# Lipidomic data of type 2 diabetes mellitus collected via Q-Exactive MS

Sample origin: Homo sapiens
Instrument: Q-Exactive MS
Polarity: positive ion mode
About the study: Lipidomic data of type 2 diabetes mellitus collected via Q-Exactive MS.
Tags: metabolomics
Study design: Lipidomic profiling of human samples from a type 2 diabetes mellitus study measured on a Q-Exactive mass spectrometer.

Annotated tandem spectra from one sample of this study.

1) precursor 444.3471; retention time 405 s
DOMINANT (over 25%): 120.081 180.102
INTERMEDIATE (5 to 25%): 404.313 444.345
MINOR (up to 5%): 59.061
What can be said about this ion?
Likely formula C28H45NO3 ([M+H]+, ion C28H46NO3+). Likely class: Carboxylic acids and derivatives.
Peaks:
444.345 = precursor
180.102 = C10H14NO2+
120.081 = C8H10N+
Chance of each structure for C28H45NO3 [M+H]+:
CCCCCCCCCCCCCCCC=CC(=O)NC(Cc1ccccc1)C(=O)OC (in silico) (19%)
other (81%)

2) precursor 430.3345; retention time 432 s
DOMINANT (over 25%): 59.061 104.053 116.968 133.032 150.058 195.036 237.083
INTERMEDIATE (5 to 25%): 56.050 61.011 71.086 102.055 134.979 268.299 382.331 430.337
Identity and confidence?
Likely formula C24H47NO3S ([M+H]+, ion C24H48NO3S+). Likely class: Carboxylic acids and derivatives.
Peaks:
430.337 = precursor
150.058 = C5H12NO2S+
133.032 = C5H9O2S+
104.053 = C4H10NS+
102.055 = C4H8NO2+
71.086 = C5H11+
61.011 = C2H5S+
56.050 = C3H6N+
Chance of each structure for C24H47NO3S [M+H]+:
Met-C19:0, CCCCCCCCCCCCCCCCCCC(=O)NC(CCSC)C(=O)O (in silico) (12%)
other (88%)

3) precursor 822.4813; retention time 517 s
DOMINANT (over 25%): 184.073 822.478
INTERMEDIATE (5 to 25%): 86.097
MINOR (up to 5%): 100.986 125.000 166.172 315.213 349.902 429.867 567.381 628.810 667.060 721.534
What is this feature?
Not annotated.

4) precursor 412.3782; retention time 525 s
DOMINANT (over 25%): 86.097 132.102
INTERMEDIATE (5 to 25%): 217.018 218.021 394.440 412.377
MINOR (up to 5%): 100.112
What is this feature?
The ion is C25H50NO3+. Likely class: Carboxylic acids and derivatives.
Peaks:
412.377 = precursor
132.102 = C6H14NO2+
100.112 = C6H14N+
86.097 = C5H12N+

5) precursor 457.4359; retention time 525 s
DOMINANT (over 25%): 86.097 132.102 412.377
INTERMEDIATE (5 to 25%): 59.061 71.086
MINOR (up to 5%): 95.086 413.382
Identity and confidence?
Likely formula C27H53NO3 ([M+NH4]+, ion C27H57N2O3+). Likely class: Carboxylic acids and derivatives.
Peaks:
132.102 = C6H14NO2+
95.086 = C7H11+
86.097 = C5H12N+
71.086 = C5H11+
59.061 = C2H7N2+
Chance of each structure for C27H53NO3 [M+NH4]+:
2-(henicosanoylamino)-4-methylpentanoic acid, CCCCCCCCCCCCCCCCCCCCC(=O)NC(CC(C)C)C(=O)O (in silico) (17%)
2-(henicosanoylamino)-3-methylpentanoic acid, CCCCCCCCCCCCCCCCCCCCC(=O)NC(C(=O)O)C(C)CC (in silico) (3%)
other (80%)

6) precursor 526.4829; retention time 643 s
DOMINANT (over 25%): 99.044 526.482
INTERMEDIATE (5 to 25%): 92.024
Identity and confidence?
Formula only (level 4): ion C32H64NO4+; adduct uncertain.
Peaks:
526.482 = precursor
99.044 = C5H7O2+

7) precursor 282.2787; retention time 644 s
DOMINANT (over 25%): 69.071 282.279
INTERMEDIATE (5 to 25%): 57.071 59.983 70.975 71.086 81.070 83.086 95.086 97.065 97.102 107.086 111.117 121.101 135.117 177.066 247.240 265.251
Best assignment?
The ion is C18H36NO+. Likely class: Fatty Acyls.
Peaks:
282.279 = precursor
135.117 = C10H15+
121.101 = C9H13+
111.117 = C8H15+
107.086 = C8H11+
97.102 = C7H13+
97.065 = C6H9O+
95.086 = C7H11+
83.086 = C6H11+
81.070 = C6H9+
71.086 = C5H11+
69.071 = C5H9+
57.071 = C4H9+

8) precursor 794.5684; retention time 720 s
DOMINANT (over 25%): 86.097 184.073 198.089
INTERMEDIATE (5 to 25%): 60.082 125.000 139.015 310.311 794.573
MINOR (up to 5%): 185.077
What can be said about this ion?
The ion is C45H81NO8P+. Likely class: Glycerophospholipids.
Peaks:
794.573 = precursor
310.311 = C20H40NO+
198.089 = C6H17NO4P+
184.073 = C5H15NO4P+
139.015 = C3H8O4P+
125.000 = C2H6O4P+
86.097 = C5H12N+
60.082 = C3H10N+

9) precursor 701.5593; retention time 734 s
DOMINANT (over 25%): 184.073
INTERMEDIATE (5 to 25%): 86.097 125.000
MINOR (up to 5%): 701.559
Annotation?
Fragments are those of a sphingomyelin. Mass fits SM 34:2;O2, C39H77N2O6P, as [M+H]+.
Peaks:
701.559 = precursor
184.073 = C5H15NO4P+
125.000 = C2H6O4P+
86.097 = C5H12N+

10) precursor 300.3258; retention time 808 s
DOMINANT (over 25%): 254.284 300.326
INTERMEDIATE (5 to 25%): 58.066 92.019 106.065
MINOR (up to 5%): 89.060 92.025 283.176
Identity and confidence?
The ion is C19H42NO+.
Peaks:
300.326 = precursor
254.284 = C17H36N+
58.066 = C3H8N+

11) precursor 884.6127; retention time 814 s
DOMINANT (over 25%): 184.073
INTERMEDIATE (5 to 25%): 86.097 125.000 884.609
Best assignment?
Lipid: PC 44:9 (C52H86NO8P, [M+H]+).
Peaks:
884.609 = precursor
184.073 = C5H15NO4P+
125.000 = C2H6O4P+
86.097 = C5H12N+

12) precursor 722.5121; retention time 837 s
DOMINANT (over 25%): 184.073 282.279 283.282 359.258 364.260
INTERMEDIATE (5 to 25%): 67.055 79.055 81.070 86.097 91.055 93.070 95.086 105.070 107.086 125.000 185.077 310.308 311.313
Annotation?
The ion is C41H73NO7P+. Likely class: Glycerophospholipids.
Peaks:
359.258 = C23H35O3+
184.073 = C5H15NO4P+
125.000 = C2H6O4P+
107.086 = C8H11+
105.070 = C8H9+
95.086 = C7H11+
93.070 = C7H9+
91.055 = C7H7+
86.097 = C5H12N+
81.070 = C6H9+
79.055 = C6H7+
67.055 = C5H7+

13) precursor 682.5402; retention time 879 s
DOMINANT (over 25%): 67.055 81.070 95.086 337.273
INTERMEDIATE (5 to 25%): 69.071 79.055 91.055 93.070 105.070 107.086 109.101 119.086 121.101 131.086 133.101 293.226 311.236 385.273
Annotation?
Level 3: DG 40:8 | C43H68O5 | [M+NH4]+.
Peaks:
133.101 = C10H13+
131.086 = C10H11+
121.101 = C9H13+
119.086 = C9H11+
109.101 = C8H13+
107.086 = C8H11+
105.070 = C8H9+
95.086 = C7H11+
93.070 = C7H9+
91.055 = C7H7+
81.070 = C6H9+
79.055 = C6H7+
69.071 = C5H9+
67.055 = C5H7+

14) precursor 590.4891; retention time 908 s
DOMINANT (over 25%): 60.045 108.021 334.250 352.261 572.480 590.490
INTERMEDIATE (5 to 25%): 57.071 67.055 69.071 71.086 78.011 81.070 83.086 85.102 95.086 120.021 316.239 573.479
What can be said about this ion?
Formula C35H63N3O4 ([M+H]+), rings plus double bonds: 6. No structure assigned.
Peaks:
590.490 = precursor
572.480 = C35H62N3O3+
352.261 = C19H34N3O3+
334.250 = C19H32N3O2+
316.239 = C19H30N3O+
120.021 = C7H4O2+•
108.021 = C6H4O2+•
95.086 = C7H11+
85.102 = C6H13+
83.086 = C6H11+
81.070 = C6H9+
71.086 = C5H11+
69.071 = C5H9+
67.055 = C5H7+
60.045 = C2H6NO+
57.071 = C4H9+

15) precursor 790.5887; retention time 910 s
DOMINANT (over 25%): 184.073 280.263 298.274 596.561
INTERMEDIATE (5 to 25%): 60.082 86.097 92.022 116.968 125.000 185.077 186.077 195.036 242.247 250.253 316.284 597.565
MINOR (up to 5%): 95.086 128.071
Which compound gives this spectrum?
Unassigned.

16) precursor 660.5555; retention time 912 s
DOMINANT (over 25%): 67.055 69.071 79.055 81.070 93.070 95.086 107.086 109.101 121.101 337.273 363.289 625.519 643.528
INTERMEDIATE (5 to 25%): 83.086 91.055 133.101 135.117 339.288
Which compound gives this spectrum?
diacylglycerol; DG 18:2_20:3; C41H70O5; [M+NH4]+.
Peaks:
625.519 = C41H69O4+
135.117 = C10H15+
133.101 = C10H13+
121.101 = C9H13+
109.101 = C8H13+
107.086 = C8H11+
95.086 = C7H11+
93.070 = C7H9+
91.055 = C7H7+
83.086 = C6H11+
81.070 = C6H9+
79.055 = C6H7+
69.071 = C5H9+
67.055 = C5H7+

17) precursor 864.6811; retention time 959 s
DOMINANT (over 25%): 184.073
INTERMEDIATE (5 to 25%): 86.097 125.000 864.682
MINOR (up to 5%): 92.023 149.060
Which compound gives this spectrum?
The ion is best explained as C51H95NO7P+.
Peaks:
864.682 = precursor
184.073 = C5H15NO4P+
149.060 = C9H9O2+
125.000 = C2H6O4P+
86.097 = C5H12N+

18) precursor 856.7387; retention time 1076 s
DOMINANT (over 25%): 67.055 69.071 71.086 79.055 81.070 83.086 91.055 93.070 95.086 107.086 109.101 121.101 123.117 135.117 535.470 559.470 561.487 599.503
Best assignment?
Tentative composition C54H98NO6+.
Peaks:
599.503 = C39H67O4+
135.117 = C10H15+
123.117 = C9H15+
121.101 = C9H13+
109.101 = C8H13+
107.086 = C8H11+
95.086 = C7H11+
93.070 = C7H9+
91.055 = C7H7+
83.086 = C6H11+
81.070 = C6H9+
79.055 = C6H7+
71.086 = C5H11+
69.071 = C5H9+
67.055 = C5H7+

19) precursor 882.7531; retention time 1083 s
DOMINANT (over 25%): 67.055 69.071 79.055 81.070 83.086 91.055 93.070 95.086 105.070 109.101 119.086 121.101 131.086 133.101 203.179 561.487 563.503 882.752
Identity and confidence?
Tentative composition C56H100NO6+.
Peaks:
882.752 = precursor
203.179 = C15H23+
133.101 = C10H13+
131.086 = C10H11+
121.101 = C9H13+
119.086 = C9H11+
109.101 = C8H13+
105.070 = C8H9+
95.086 = C7H11+
93.070 = C7H9+
91.055 = C7H7+
83.086 = C6H11+
81.070 = C6H9+
79.055 = C6H7+
69.071 = C5H9+
67.055 = C5H7+
